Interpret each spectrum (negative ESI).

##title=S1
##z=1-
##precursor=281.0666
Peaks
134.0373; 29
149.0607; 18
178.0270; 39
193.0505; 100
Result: C13H13O7-; most likely C13H14O7 as [M-H]-. No structure assigned. Likely class: Cinnamic acids and derivatives. Confidence 0.99. Energy setting: 27.5.
Peak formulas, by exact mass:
  134.0373: C8H6O2-•
  149.0607: C9H9O2-
  178.0270: C9H6O4-•
  193.0505: C10H9O4-

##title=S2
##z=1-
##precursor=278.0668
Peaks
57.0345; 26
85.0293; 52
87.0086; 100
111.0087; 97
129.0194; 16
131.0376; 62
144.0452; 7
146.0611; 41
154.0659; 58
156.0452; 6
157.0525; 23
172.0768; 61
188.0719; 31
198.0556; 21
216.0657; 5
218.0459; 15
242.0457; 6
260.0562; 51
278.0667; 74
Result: Ion formula C13H12NO6-; adduct and structure open. Confidence 1.00. Energy setting: 27.5.
Peak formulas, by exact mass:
  57.0345: C3H5O-
  85.0293: C4H5O2-
  87.0086: C3H3O3-
  111.0087: C5H3O3-
  129.0194: C5H5O4-
  131.0376: C8H5NO-•
  144.0452: C9H6NO-
  146.0611: C9H8NO-
  154.0659: C11H8N-
  156.0452: C10H6NO-
  172.0768: C11H10NO-
  188.0719: C11H10NO2-
  198.0556: C12H8NO2-
  218.0459: C11H8NO4-
  242.0457: C13H8NO4-
  260.0562: C13H10NO5-
  278.0667: C13H12NO6- (precursor)

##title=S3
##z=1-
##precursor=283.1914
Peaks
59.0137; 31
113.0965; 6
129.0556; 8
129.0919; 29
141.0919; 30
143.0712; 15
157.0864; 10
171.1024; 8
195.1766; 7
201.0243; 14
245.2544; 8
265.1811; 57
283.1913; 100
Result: Ion formula C16H27O4-; adduct and structure open. Confidence 0.99. Energy setting: 27.5.
Peak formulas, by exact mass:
  59.0137: C2H3O2-
  113.0965: C7H13O-
  129.0556: C6H9O3-
  129.0919: C7H13O2-
  141.0919: C8H13O2-
  143.0712: C7H11O3-
  157.0864: C8H13O3-
  171.1024: C9H15O3-
  195.1766: C13H23O-
  265.1811: C16H25O3-
  283.1913: C16H27O4- (precursor)

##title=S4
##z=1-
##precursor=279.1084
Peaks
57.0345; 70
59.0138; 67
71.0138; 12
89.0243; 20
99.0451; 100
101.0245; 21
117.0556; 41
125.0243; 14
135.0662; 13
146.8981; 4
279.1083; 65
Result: Level 4: C11H20O8 | [M-H]-. Energy setting: 27.5.
Peak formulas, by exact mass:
  57.0345: C3H5O-
  59.0138: C2H3O2-
  71.0138: C3H3O2-
  89.0243: C3H5O3-
  99.0451: C5H7O2-
  101.0245: C4H5O3-
  117.0556: C5H9O3-
  125.0243: C6H5O3-
  135.0662: C5H11O4-
  279.1083: C11H19O8- (precursor)

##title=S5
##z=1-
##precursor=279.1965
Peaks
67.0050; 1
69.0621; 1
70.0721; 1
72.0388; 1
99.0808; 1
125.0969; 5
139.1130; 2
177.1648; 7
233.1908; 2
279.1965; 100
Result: Ion formula C17H27O3-; adduct and structure open. Confidence 0.99. Energy setting: 27.5.
Peak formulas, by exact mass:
  99.0808: C6H11O-
  125.0969: C8H13O-
  139.1130: C9H15O-
  177.1648: C13H21-
  233.1908: C16H25O-
  279.1965: C17H27O3- (precursor)

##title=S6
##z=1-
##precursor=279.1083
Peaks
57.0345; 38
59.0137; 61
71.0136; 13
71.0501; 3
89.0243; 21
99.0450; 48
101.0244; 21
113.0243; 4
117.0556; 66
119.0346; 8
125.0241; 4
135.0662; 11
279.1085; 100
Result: C11H19O8-; most likely C11H20O8 as [M-H]-. No structure assigned. Confidence 0.92. Energy setting: 27.5.
Peak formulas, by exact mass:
  57.0345: C3H5O-
  59.0137: C2H3O2-
  71.0136: C3H3O2-
  71.0501: C4H7O-
  89.0243: C3H5O3-
  99.0450: C5H7O2-
  101.0244: C4H5O3-
  113.0243: C5H5O3-
  117.0556: C5H9O3-
  119.0346: C4H7O4-
  125.0241: C6H5O3-
  135.0662: C5H11O4-
  279.1085: C11H19O8- (precursor)

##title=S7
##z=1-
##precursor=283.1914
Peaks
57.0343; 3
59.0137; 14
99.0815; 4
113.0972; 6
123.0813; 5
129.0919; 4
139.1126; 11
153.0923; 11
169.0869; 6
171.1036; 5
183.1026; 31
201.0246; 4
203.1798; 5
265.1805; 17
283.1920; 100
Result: Ion formula C16H27O4-; adduct and structure open. Confidence 1.00. Energy setting: 27.5.
Peak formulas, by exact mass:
  57.0343: C3H5O-
  59.0137: C2H3O2-
  99.0815: C6H11O-
  113.0972: C7H13O-
  123.0813: C8H11O-
  129.0919: C7H13O2-
  139.1126: C9H15O-
  153.0923: C9H13O2-
  169.0869: C9H13O3-
  171.1036: C9H15O3-
  183.1026: C10H15O3-
  265.1805: C16H25O3-
  283.1920: C16H27O4- (precursor)

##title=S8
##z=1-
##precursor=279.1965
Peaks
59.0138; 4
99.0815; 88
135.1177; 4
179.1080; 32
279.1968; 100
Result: Ion formula C17H27O3-; adduct and structure open. Likely class: Fatty Acyls. Confidence 1.00. Energy setting: 27.5.
Peak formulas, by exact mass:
  59.0138: C2H3O2-
  99.0815: C6H11O-
  135.1177: C10H15-
  179.1080: C11H15O2-
  279.1968: C17H27O3- (precursor)

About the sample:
Organism listed for the study: Selaginella moellendorffii
Instrument: Q Exactive
Data set: Reference metabolome of Selaginella moellendorffii, several tissues, redundant spectra removed
